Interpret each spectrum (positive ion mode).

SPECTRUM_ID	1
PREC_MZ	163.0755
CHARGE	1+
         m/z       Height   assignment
      57.070            5
      95.936            3
     105.034          100 C7H5O+ (C3H6O lost)
     106.037            4
     116.071           12
     134.967            3
     163.076           41  precursor
Interpretation: Composition C10H11O2+; not identified further. Estimated probability 1.00. Retention time: 329 s.
Candidates for C10H10O2 [M+H]+, with the chance of each: Benzoylacetone, CC(=O)CC(=O)c1ccccc1: 0.48 | Allyl benzoate, C=CCOC(=O)c1ccccc1: 0.10 | not listed: 0.42

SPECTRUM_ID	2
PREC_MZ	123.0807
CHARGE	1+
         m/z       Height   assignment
      56.043            2
      60.006            1
      61.953            2
      79.018            4 C5H3O+ (C3H8 lost)
      81.070            2 C6H9+ (C2H2O lost)
      88.023            3
      94.041            1    C6H6O+•
      95.086            3 C7H11+ (CO lost)
     100.965            2
     123.081          100  precursor
Interpretation: Composition C8H11O+; not identified further. Estimated probability 0.99. Retention time: 329 s.
Candidates for C8H10O [M+H]+, with the chance of each: 6-methylbicyclo[2.2.1]hept-5-en-2-one, CC1=CC2CC(=O)C1C2: 0.05 | 2-propylcyclopenta-2,4-dien-1-one, CCCC1=CC=CC1=O: 0.05 | 7-methylidenebicyclo[2.2.1]heptan-2-one, C=C1C2CCC1C(=O)C2: 0.04 | not listed: 0.86

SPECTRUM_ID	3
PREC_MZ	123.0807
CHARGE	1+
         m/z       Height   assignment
      56.965            2
      79.018            4 C5H3O+ (C3H8 lost)
      81.070            2 C6H9+ (C2H2O lost)
      88.023            2
     123.081          100  precursor
Interpretation: Ion C8H11O+, likely [M+H]+ of C8H10O; structure open. Estimated probability 0.93. Retention time: 344 s.
Candidates for C8H10O [M+H]+, with the chance of each: 2-Phenylethanol, OCCc1ccccc1: 0.34 | 9-oxabicyclo[4.2.1]nona-2,4-diene, C1=CC2CCC(C=C1)O2: 0.05 | Benzyl methyl ether, COCc1ccccc1: 0.04 | not listed: 0.57

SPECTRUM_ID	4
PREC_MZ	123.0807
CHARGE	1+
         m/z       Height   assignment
      79.018            4 C5H3O+ (C3H8 lost)
      81.070            3 C6H9+ (C2H2O lost)
      88.024            2
      93.116            2
      95.086            3 C7H11+ (CO lost)
     123.081          100  precursor
Interpretation: Ion C8H11O+, likely [M+H]+ of C8H10O; structure open. Estimated probability 0.91. Retention time: 313 s.
Candidates for C8H10O [M+H]+, with the chance of each: 7-methylidenebicyclo[2.2.1]heptan-2-one, C=C1C2CCC1C(=O)C2: 0.08 | 2-Methylbenzyl alcohol, Cc1ccccc1CO: 0.05 | 6-methylbicyclo[2.2.1]hept-5-en-2-one, CC1=CC2CC(=O)C1C2: 0.03 | not listed: 0.84

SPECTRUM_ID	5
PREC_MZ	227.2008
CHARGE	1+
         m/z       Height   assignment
      55.055           14      C4H7+
      57.034           17     C3H5O+
      57.070           29      C4H9+
      69.070           65      C5H9+
      81.070           35      C6H9+
      83.086           35     C6H11+
      85.065           15     C5H9O+
      90.977           48
      93.070           14      C7H9+
      95.086           88     C7H11+
      97.101           22     C7H13+
      99.081           15    C6H11O+
     107.086           38     C8H11+
     109.065           17     C7H9O+
     109.101           86     C8H13+
     111.081           17    C7H11O+
     111.117           17     C8H15+
     121.102           74     C9H13+
     123.081           20    C8H11O+
     123.117           92     C9H15+
     135.117           49
     149.060           14
     149.097           15
     149.133           52 C11H17+ (C3H10O2 lost)
     151.149          100 C11H19+ (C3H8O2 lost)
     152.152           11
     167.143           14 C11H19O+ (C3H8O lost)
     191.180           71 C14H23+ (2 H2O lost)
Interpretation: Ion C14H27O2+, likely [M+H]+ of C14H26O2; structure open. Estimated probability 0.95. Retention time: 312 s.

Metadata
Species: Homo sapiens
Acquired on: Q Exactive
Study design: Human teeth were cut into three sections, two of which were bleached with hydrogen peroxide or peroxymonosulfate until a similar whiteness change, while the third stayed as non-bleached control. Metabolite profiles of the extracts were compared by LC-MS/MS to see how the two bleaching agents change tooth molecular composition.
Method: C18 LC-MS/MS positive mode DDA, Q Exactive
Material: tooth crown (enamel and dentin)
Treatment: no bleaching (control)
Project: phase 3 300 human teeth samples
